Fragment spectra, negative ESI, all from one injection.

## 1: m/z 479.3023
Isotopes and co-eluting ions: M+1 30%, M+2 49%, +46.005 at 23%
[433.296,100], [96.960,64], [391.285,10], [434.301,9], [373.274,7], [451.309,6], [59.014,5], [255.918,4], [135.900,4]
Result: The ion is C27H43O7-. Retention 829 s. CE 30.
Peak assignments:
59.014 C2H3O2-
373.274 C24H37O3-
391.285 C24H39O4-
433.296 C26H41O5-

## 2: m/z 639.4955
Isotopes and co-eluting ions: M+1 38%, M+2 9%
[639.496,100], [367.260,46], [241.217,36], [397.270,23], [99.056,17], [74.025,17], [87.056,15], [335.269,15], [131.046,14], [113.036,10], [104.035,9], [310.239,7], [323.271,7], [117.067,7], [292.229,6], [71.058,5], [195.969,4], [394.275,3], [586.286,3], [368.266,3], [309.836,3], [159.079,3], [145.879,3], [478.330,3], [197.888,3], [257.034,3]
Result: The ion is C36H67N2O7-. Retention 885 s. CE 30.
Peak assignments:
74.025 C2H4NO2-
87.056 C3H7N2O-
99.056 C4H7N2O-
104.035 C3H6NO3-
113.036 C4H5N2O2-
117.067 C4H9N2O2-
131.046 C4H7N2O3-
241.217 C15H29O2-
310.239 C18H32NO3-
323.271 C19H35N2O2-
367.260 C20H35N2O4-
397.270 C21H37N2O5-
639.496 C36H67N2O7- precursor

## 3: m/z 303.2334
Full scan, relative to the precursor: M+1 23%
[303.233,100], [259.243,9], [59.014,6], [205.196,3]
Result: Likely formula C20H32O2 ([M-H]-, ion C20H31O2-). Retention 879 s. CE 30.
Peak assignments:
59.014 C2H3O2-
205.196 C15H25-
259.243 C19H31-
303.233 C20H31O2- precursor

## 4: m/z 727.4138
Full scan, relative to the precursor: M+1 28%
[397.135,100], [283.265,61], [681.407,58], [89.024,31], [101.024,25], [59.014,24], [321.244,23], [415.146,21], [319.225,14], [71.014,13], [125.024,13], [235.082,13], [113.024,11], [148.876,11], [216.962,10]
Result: The ion is C34H63O16-. Retention 839 s. CE 30.
Peak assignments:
59.014 C2H3O2-
71.014 C3H3O2-
89.024 C3H5O3-
101.024 C4H5O3-
113.024 C5H5O3-
125.024 C6H5O3-
235.082 C9H15O7-
321.244 C20H33O3-
397.135 C15H25O12-
415.146 C15H27O13-
681.407 C33H61O14-

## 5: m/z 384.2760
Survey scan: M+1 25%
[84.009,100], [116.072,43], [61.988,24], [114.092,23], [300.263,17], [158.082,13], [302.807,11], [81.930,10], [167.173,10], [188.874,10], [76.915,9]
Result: The ion is C21H38NO5-. Retention 836 s. CE 30.
Peak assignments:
84.009 C3H2NO2-
114.092 C6H12NO-
116.072 C5H10NO2-
158.082 C7H12NO3-

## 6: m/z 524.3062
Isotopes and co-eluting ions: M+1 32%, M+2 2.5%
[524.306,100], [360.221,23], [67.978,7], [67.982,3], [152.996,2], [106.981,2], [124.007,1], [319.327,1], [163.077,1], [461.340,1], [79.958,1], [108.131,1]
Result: Likely formula C28H47NO6S ([M-H]-, ion C28H46NO6S-). Retention 829 s. CE 30.
Peak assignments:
106.981 C2H3O3S-
124.007 C2H6NO3S-
163.077 C10H11O2-
360.221 C18H34NO4S-
524.306 C28H46NO6S- precursor

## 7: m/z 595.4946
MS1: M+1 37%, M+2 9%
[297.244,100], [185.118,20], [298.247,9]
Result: Tentative composition C36H67O6-. Retention 815 s. CE 30.
Peak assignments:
185.118 C10H17O3-
297.244 C18H33O3-

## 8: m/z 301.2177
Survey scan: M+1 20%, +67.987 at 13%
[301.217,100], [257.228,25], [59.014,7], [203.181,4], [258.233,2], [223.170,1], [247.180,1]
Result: Lipid FA 20:5 (C20H30O2, [M-H]-); chains and positions are not fixed. Retention 856 s. CE 30.
Peak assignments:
59.014 C2H3O2-
203.181 C15H23-
223.170 C14H23O2-
257.228 C19H29-
301.217 C20H29O2- precursor

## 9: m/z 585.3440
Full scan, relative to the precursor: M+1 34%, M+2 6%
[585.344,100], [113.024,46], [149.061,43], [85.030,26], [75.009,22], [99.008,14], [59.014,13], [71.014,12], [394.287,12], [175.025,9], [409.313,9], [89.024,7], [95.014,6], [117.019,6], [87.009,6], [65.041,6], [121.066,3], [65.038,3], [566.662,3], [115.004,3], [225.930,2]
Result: Likely formula C34H50O8 ([M-H]-, ion C34H49O8-). Retention 884 s. CE 30.
Peak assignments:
59.014 C2H3O2-
71.014 C3H3O2-
75.009 C2H3O3-
85.030 C4H5O2-
87.009 C3H3O3-
89.024 C3H5O3-
95.014 C5H3O2-
99.008 C4H3O3-
113.024 C5H5O3-
115.004 C4H3O4-
117.019 C4H5O4-
121.066 C8H9O-
149.061 C9H9O2-
175.025 C6H7O6-
394.287 C27H38O2-•
585.344 C34H49O8- precursor

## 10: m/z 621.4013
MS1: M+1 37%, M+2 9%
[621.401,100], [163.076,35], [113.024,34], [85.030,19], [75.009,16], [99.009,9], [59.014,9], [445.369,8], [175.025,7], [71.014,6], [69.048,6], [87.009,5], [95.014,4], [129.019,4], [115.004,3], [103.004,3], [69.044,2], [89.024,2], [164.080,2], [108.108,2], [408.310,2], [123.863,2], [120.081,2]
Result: The ion is C35H57O9-. Retention 855 s. CE 30.
Peak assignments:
59.014 C2H3O2-
71.014 C3H3O2-
75.009 C2H3O3-
85.030 C4H5O2-
87.009 C3H3O3-
89.024 C3H5O3-
95.014 C5H3O2-
99.009 C4H3O3-
103.004 C3H3O4-
113.024 C5H5O3-
115.004 C4H3O4-
129.019 C5H5O4-
163.076 C10H11O2-
175.025 C6H7O6-
445.369 C29H49O3-
621.401 C35H57O9- precursor

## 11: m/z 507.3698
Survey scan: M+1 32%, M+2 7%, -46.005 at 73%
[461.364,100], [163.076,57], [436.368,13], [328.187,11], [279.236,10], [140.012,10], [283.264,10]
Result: The ion is C30H51O6-. Retention 852 s. CE 30.
Peak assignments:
140.012 C6H4O4-•
163.076 C10H11O2-
283.264 C18H35O2-
461.364 C29H49O4-

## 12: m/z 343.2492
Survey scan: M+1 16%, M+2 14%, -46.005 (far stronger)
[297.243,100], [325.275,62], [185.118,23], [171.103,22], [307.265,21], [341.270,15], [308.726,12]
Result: The ion is C19H35O5-. Retention 815 s. CE 30.
Peak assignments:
171.103 C9H15O3-
185.118 C10H17O3-
297.243 C18H33O3-

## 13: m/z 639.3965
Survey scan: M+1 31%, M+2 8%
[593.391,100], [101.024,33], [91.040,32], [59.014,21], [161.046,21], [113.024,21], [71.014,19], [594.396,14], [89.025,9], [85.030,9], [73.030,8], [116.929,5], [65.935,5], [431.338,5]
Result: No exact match. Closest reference: a known compound, CCCCCCCCCCCCOC1OC(CO)C(OC2OC(CO)C(O)C(O)C2O)C(O)C1O ([M+HCOO]- 555.3022), shifted by +84.0939 (+C6H12). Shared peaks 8, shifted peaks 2. Ion C31H59O13-, neutral C30H58O11. The link is tentative. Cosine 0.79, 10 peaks. Retention 811 s. CE 30.
Peak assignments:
59.014 C2H3O2-
71.014 C3H3O2-
73.030 C3H5O2-
85.030 C4H5O2-
89.025 C3H5O3-
101.024 C4H5O3-
113.024 C5H5O3-
431.338 C24H47O6-
593.391 C30H57O11-

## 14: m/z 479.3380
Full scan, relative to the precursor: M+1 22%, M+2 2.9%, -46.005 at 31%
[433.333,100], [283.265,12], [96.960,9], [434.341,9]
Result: The ion is C28H47O6-. Retention 842 s. CE 30.
Peak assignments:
433.333 C27H45O4-

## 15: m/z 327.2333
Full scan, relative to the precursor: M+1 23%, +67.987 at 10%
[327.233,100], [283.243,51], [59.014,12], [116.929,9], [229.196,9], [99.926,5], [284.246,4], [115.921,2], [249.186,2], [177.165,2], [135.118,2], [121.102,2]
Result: The ion is C22H31O2-. Retention 870 s. CE 30.
Peak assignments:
59.014 C2H3O2-
177.165 C13H21-
229.196 C17H25-
249.186 C16H25O2-
283.243 C21H31-
327.233 C22H31O2- precursor

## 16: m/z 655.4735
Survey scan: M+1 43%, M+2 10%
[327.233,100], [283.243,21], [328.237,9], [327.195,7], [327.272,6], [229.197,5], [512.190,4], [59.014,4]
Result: The ion is C44H63O4-. Retention 870 s. CE 30.
Peak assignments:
229.197 C17H25-
283.243 C21H31-
327.233 C22H31O2-

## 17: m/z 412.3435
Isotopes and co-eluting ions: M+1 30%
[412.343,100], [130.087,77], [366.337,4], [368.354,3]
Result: The ion is C24H46NO4-. Retention 837 s. CE 30.
Peak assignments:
130.087 C6H12NO2-
366.337 C23H44NO2-
412.343 C24H46NO4- precursor

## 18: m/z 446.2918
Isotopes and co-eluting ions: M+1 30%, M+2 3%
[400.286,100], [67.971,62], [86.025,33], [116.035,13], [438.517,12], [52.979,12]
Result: The ion is C26H40NO5-. Retention 819 s. CE 30.
Peak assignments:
86.025 C3H4NO2-
116.035 C4H6NO3-
400.286 C25H38NO3-

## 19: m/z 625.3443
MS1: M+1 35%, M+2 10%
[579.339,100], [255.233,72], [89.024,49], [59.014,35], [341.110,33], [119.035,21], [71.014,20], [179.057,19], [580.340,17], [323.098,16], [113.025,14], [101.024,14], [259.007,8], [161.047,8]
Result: The ion is C29H53O14-. Retention 814 s. CE 30.
Peak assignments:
59.014 C2H3O2-
71.014 C3H3O2-
89.024 C3H5O3-
101.024 C4H5O3-
113.025 C5H5O3-
119.035 C4H7O4-
179.057 C6H11O6-
255.233 C16H31O2-
323.098 C12H19O10-
579.339 C28H51O12-

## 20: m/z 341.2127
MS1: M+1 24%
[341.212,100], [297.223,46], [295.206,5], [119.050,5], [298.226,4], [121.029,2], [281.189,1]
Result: The ion is C22H29O3-. Retention 881 s. CE 30.
Peak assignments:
119.050 C8H7O-
121.029 C7H5O2-
295.206 C21H27O-
297.223 C21H29O-
341.212 C22H29O3- precursor

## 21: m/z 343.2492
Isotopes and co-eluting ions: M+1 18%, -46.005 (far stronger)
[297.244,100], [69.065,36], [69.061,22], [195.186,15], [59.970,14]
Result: The ion is C19H35O5-. Retention 845 s. CE 30.
Peak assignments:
297.244 C18H33O3-

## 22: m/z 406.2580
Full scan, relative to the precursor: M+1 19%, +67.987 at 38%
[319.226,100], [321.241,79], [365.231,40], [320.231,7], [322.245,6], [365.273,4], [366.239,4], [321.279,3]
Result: The ion is C21H37NNaO5-. Another ion of the same compound would help confirm this. Retention 839 s. CE 30.
Peak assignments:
319.226 C18H32NaO3-
321.241 C18H34NaO3-
365.231 C19H34NaO5-

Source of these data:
Instrument: Thermo Scientific Q Exactive Plus
MassIVE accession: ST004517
